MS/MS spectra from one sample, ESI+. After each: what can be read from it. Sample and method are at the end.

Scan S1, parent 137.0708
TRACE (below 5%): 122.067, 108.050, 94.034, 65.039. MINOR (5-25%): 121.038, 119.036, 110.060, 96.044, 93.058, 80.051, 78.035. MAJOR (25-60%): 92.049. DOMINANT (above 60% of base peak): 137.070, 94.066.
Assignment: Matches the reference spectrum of 1-Methylnicotinamide. Formula C7H9N2O, ion [M]+, structure c1cc[n+](C)cc1C(N)=O. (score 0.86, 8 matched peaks). tR 16 s.
Annotated peaks: 137.070: precursor; 110.060: C6H8NO+ (HCN lost); 96.044: C5H6NO+ (C2H3N lost); 94.066: C6H8N+ (HNCO lost); 92.049: C6H6N+ (CH3NO lost); 80.051: C5H6N+ (C2H3NO lost); 78.035: C5H4N+ (C2H5NO lost); 65.039: C5H5+ (C2H4N2O lost)

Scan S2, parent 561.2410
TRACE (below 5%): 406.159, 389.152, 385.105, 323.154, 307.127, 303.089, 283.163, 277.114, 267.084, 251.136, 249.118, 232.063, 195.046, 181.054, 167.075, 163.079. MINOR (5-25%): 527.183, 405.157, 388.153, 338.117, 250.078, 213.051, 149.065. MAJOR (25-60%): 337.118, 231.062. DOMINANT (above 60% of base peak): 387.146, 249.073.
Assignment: Formula C32H33FN2O6 ([M+H]+), rings plus double bonds: 17. No structure assigned. tR 181 s.

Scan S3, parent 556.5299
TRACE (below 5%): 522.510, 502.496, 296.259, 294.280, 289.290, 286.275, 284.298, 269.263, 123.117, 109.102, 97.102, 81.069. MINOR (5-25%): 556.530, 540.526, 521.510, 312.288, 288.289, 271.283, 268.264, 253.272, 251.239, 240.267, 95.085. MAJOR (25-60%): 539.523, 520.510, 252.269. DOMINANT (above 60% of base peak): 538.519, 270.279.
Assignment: C34H70NO4+; most likely C34H69NO4 as [M+H]+. No structure assigned. Likely class: Sphingolipids. tR 619 s.
Annotated peaks: 556.530: precursor; 538.519: C34H68NO3+ (H2O lost); 520.510: C34H66NO2+ (2 H2O lost); 502.496: C34H64NO+ (3 H2O lost); 312.288: C19H38NO2+; 294.280: C19H36NO+; 288.289: C17H38NO2+; 286.275: C17H36NO2+; 284.298: C18H38NO+; 270.279: C17H36NO+; 268.264: C17H34NO+; 252.269: C17H34N+; 251.239: C17H31O+; 240.267: C16H34N+; 97.102: C7H13+; 95.085: C7H11+; 81.069: C6H9+

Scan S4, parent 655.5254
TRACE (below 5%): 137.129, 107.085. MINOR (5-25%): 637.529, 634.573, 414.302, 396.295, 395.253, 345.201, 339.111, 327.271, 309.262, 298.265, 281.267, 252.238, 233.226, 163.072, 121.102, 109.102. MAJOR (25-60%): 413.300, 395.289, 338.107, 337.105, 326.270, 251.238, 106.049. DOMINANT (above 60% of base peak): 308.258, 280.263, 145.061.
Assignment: C37H71N2O7+; most likely C37H70N2O7 as [M+H]+. No structure assigned. Likely class: Carboxylic acids and derivatives. tR 621 s.
Annotated peaks: 413.300: C22H41N2O5+; 396.295: C19H42NO7+; 395.289: C22H39N2O4+; 345.201: C16H29N2O6+; 326.270: C19H36NO3+; 308.258: C19H34NO2+; 280.263: C18H34NO+; 251.238: C17H31O+; 233.226: C17H29+; 163.072: C5H11N2O4+; 145.061: C5H9N2O3+; 121.102: C9H13+; 109.102: C8H13+; 107.085: C8H11+; 106.049: C3H8NO3+
Chance of each structure for C37H70N2O7 [M+H]+: CC(C)CCCCCCCCCCCC(=O)OC(CCCCCCCCCCCC(C)C)CC(=O)NCC(=O)NC(CO)C(=O)O: 0.49; NAGlySer 15:0/17:0, CCCCCCCCCCCCCCC(=O)OC(CCCCCCCC)CCCCCCCC(=O)NCC(=O)NC(CO)C(=O)O: 0.05; none of these: 0.46

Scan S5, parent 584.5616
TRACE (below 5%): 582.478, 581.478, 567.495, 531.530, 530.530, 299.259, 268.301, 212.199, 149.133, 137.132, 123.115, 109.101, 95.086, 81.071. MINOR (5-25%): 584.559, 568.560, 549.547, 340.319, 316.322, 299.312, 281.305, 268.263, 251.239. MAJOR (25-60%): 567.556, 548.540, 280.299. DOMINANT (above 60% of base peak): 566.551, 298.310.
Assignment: C36H74NO4+; most likely C36H73NO4 as [M+H]+. No structure assigned. Likely class: Sphingolipids. tR 650 s.
Annotated peaks: 584.559: precursor; 566.551: C36H72NO3+ (H2O lost); 548.540: C36H70NO2+ (2 H2O lost); 340.319: C21H42NO2+; 316.322: C19H42NO2+; 298.310: C19H40NO+; 280.299: C19H38N+; 268.263: C17H34NO+; 251.239: C17H31O+; 123.115: C9H15+; 109.101: C8H13+

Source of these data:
Organism: Homo sapiens
MS platform: maXis
Study design: Untargeted metabolomics of late preterm infants sampled at three body sites: skin, oral cavity and stool. The design compares the metabolite profiles of the body sites, with solvent and swab blanks and standard mixes as controls.
Preparation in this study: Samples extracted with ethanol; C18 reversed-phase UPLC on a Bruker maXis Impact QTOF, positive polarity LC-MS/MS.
Material: feces
Clinical group: healthy late preterm infant
Method: C18 RP-UPLC maXis Impact positive mode
Tags: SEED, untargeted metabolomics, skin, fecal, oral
